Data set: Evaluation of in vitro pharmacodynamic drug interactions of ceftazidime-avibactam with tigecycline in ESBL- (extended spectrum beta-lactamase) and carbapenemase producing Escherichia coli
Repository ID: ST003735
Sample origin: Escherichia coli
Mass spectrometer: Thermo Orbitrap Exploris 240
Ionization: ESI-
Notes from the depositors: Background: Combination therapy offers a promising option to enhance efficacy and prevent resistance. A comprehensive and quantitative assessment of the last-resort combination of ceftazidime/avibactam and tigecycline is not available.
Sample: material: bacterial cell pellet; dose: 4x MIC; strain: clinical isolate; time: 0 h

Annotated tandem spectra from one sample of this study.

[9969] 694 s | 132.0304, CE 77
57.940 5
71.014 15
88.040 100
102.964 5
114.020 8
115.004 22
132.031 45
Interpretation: Aspartic acid, NC(CC(=O)O)C(=O)O; C4H7NO4, [M-H]-. No standard was run. Class: Carboxylic acids and derivatives.
Chance of each structure for C4H7NO4 [M-H]-: Aspartic acid, NC(CC(=O)O)C(=O)O: 0.97 | not listed: 0.03
Assigned peaks: 71.014 = C3H3O2- | 88.040 = C3H6NO2- | 114.020 = C4H4NO3- | 115.004 = C4H3O4- | 132.031 = C4H6NO4- (precursor)

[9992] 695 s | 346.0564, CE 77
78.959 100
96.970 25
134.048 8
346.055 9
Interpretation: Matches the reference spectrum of adenosine 5'-monophosphate. Formula C10H14N5O7P, ion [M-H]-, structure Nc1ncnc2c1ncn2C1OC(COP(=O)(O)O)C(O)C1O. The spectrum does not separate it from 3'-AMP (Nc1ncnc2c1ncn2C1OC(CO)C(OP(=O)(O)O)C1O).
Assigned peaks: 78.959 = O3P- | 96.970 = H2O4P- | 346.055 = C10H13N5O7P- (precursor)

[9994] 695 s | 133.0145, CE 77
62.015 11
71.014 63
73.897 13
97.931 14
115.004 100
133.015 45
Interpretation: The ion is C4H5O5-.
Assigned peaks: 71.014 = C3H3O2- | 115.004 = C4H3O4- | 133.015 = C4H5O5- (precursor)

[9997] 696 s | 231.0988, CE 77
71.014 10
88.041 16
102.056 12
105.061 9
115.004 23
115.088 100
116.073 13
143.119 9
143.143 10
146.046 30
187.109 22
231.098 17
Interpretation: The ion is C9H15N2O5-.
Assigned peaks: 71.014 = C3H3O2- | 88.041 = C3H6NO2- | 102.056 = C4H8NO2- | 115.004 = C4H3O4- | 115.088 = C5H11N2O- | 116.073 = C5H10NO2- | 143.119 = C7H15N2O- | 146.046 = C5H8NO4- | 187.109 = C8H15N2O3- | 231.098 = C9H15N2O5- (precursor)

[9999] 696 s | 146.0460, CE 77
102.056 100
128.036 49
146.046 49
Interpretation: The ion is C5H8NO4-.
Assigned peaks: 102.056 = C4H8NO2- | 128.036 = C5H6NO3- | 146.046 = C5H8NO4- (precursor)

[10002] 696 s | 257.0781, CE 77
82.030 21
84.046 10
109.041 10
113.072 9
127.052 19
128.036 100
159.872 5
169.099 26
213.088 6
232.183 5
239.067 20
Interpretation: The ion is C10H13N2O6-.
Assigned peaks: 82.030 = C4H4NO- | 84.046 = C4H6NO- | 109.041 = C5H5N2O- | 113.072 = C5H9N2O- | 127.052 = C5H7N2O2- | 128.036 = C5H6NO3- | 169.099 = C8H13N2O2- | 213.088 = C9H13N2O4- | 239.067 = C10H11N2O5-

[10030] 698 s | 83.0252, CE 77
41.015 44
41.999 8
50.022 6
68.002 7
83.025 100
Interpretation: Likely formula C3H4N2O ([M-H]-, ion C3H3N2O-).
Chance of each structure for C3H4N2O [M-H]-: N-cyanoacetamide, CC(=O)NC#N: 0.37 | not listed: 0.63
Assigned peaks: 41.999 = CNO- | 68.002 = C2N2O-• | 83.025 = C3H3N2O- (precursor)

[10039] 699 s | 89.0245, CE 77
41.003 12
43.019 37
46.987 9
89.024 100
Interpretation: The ion is C3H5O3-.
Assigned peaks: 41.003 = C2HO- | 43.019 = C2H3O- | 89.024 = C3H5O3- (precursor)

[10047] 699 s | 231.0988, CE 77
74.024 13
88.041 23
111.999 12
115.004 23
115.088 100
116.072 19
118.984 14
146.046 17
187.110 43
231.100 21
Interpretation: The ion is C9H15N2O5-.
Assigned peaks: 74.024 = C2H4NO2- | 88.041 = C3H6NO2- | 115.004 = C4H3O4- | 115.088 = C5H11N2O- | 116.072 = C5H10NO2- | 146.046 = C5H8NO4- | 187.110 = C8H15N2O3- | 231.100 = C9H15N2O5- (precursor)

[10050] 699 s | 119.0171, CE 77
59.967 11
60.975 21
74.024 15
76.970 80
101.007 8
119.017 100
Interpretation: Ion formula probably C4H7O2S-.
Assigned peaks: 60.975 = CHOS- | 76.970 = CHO2S- | 101.007 = C4H5OS- | 119.017 = C4H7O2S- (precursor)

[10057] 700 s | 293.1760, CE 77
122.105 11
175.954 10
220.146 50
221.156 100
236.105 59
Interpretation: Unassigned.

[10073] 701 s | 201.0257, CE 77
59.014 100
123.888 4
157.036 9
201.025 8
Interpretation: Not annotated.

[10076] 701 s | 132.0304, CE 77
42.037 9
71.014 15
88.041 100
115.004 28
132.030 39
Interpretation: Aspartic acid, NC(CC(=O)O)C(=O)O; C4H7NO4, [M-H]-. No standard was run. Class: Carboxylic acids and derivatives.
Chance of each structure for C4H7NO4 [M-H]-: Aspartic acid, NC(CC(=O)O)C(=O)O: 0.97 | not listed: 0.03
Assigned peaks: 71.014 = C3H3O2- | 88.041 = C3H6NO2- | 115.004 = C4H3O4- | 132.030 = C4H6NO4- (precursor)

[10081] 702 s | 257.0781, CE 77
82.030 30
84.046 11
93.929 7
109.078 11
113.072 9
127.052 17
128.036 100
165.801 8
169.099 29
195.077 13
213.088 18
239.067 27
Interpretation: The ion is C10H13N2O6-. Class: Carboxylic acids and derivatives.
Assigned peaks: 82.030 = C4H4NO- | 84.046 = C4H6NO- | 109.078 = C6H9N2- | 113.072 = C5H9N2O- | 127.052 = C5H7N2O2- | 128.036 = C5H6NO3- | 169.099 = C8H13N2O2- | 195.077 = C9H11N2O3- | 213.088 = C9H13N2O4- | 239.067 = C10H11N2O5-

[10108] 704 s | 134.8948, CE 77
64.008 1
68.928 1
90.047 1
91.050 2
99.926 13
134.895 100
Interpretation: No annotation.

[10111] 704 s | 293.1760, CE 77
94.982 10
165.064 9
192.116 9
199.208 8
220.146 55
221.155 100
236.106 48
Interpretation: Level 4: C17H25O4-.
Assigned peaks: 220.146 = C14H20O2-• | 221.155 = C14H21O2- | 236.106 = C13H16O4-•

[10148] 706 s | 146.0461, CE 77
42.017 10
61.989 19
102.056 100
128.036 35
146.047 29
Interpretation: The ion is C5H8NO4-.
Assigned peaks: 102.056 = C4H8NO2- | 128.036 = C5H6NO3- | 146.047 = C5H8NO4- (precursor)

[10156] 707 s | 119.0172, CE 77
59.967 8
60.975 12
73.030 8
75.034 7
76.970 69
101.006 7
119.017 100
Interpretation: Ion formula probably C4H7O2S-.
Assigned peaks: 60.975 = CHOS- | 73.030 = C3H5O2- | 76.970 = CHO2S- | 101.006 = C4H5OS- | 119.017 = C4H7O2S- (precursor)

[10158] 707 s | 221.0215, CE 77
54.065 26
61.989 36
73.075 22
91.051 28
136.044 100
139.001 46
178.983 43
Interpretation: No annotation.

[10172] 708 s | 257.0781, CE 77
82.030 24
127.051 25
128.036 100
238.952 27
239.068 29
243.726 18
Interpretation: The ion is C10H13N2O6-.
Assigned peaks: 82.030 = C4H4NO- | 127.051 = C5H7N2O2- | 128.036 = C5H6NO3- | 239.068 = C10H11N2O5-

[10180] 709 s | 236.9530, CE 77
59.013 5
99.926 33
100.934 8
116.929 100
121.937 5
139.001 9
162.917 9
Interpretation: No annotation.

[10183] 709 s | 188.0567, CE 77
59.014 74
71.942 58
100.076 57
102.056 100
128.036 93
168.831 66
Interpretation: The ion is C7H10NO5-.
Assigned peaks: 59.014 = C2H3O2- | 100.076 = C5H10NO- | 102.056 = C4H8NO2- | 128.036 = C5H6NO3-

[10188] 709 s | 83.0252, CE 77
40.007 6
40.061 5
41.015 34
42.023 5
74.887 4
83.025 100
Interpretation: The ion is C3H3N2O-.
Chance of each structure for C3H4N2O [M-H]-: 1,3-Dihydroimidazol-2-one, O=c1[nH]cc[nH]1: 0.19 | not listed: 0.81

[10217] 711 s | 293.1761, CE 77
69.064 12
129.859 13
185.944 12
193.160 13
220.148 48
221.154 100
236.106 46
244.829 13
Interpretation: Likely formula C17H26O4 ([M-H]-, ion C17H25O4-).
Chance of each structure for C17H26O4 [M-H]-: CC(C)(C)C1=CC(O)(CCC(=O)O)C=C(C(C)(C)C)C1=O: 0.05 | CCOC(=O)C1=CC(O)(C(C)(C)C)C(=O)C(C(C)(C)C)=C1: 0.04 | CCOC(=O)c1cc(O)c(C(C)(C)C)c(C(C)(C)C)c1O (in silico): 0.04 | not listed: 0.87
Assigned peaks: 193.160 = C13H21O- | 220.148 = C14H20O2-• | 221.154 = C14H21O2- | 236.106 = C13H16O4-•

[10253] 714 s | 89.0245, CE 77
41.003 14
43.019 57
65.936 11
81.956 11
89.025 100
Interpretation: The ion is C3H5O3-.
Assigned peaks: 41.003 = C2HO- | 43.019 = C2H3O- | 89.025 = C3H5O3- (precursor)

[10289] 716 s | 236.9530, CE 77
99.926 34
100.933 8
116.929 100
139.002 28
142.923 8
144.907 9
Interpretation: No annotation.

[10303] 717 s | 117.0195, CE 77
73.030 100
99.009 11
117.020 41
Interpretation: Likely formula C4H6O4 ([M-H]-, ion C4H5O4-).
Chance of each structure for C4H6O4 [M-H]-: Succinic acid, O=C(O)CCC(=O)O: 0.36 | not listed: 0.64
Assigned peaks: 73.030 = C3H5O2- | 99.009 = C4H3O3- | 117.020 = C4H5O4- (precursor)

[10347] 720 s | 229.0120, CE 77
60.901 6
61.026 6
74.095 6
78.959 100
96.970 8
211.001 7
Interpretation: Likely formula C5H11O8P ([M-H]-, ion C5H10O8P-).
Chance of each structure for C5H11O8P [M-H]-: Ribulose 5-phosphate, O=C(CO)C(O)C(O)COP(=O)(O)O: 0.16 | Ribose 5-phosphate, O=P(O)(O)OCC1OC(O)C(O)C1O: 0.08 | ribose 1-phosphate, O=P(O)(O)OC1OC(CO)C(O)C1O: 0.05 | not listed: 0.71
Assigned peaks: 78.959 = O3P- | 96.970 = H2O4P- | 211.001 = C5H8O7P-

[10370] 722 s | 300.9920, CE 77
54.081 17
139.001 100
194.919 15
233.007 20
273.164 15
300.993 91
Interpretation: Unassigned.
